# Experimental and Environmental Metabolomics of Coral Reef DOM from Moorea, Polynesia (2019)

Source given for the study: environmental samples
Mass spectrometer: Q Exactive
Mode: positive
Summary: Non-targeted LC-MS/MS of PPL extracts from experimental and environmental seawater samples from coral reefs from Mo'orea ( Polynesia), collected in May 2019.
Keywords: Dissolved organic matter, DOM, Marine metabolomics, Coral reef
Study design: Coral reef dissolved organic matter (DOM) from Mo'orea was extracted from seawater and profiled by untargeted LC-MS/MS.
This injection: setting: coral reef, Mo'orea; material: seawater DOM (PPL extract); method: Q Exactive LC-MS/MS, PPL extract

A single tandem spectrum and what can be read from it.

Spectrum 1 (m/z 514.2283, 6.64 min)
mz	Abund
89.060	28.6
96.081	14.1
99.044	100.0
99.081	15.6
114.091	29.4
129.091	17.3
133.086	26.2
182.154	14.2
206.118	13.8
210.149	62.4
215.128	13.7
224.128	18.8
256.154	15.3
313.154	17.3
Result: Ion formula C24H36NO11+; adduct and structure open.
Peak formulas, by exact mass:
  89.060 C4H9O2+
  99.044 C5H7O2+
  99.081 C6H11O+
  129.091 C7H13O2+
  133.086 C6H13O3+
  182.154 C11H20NO+
  206.118 C12H16NO2+
  210.149 C12H20NO2+
  215.128 C11H19O4+
  224.128 C12H18NO3+
  256.154 C13H22NO4+
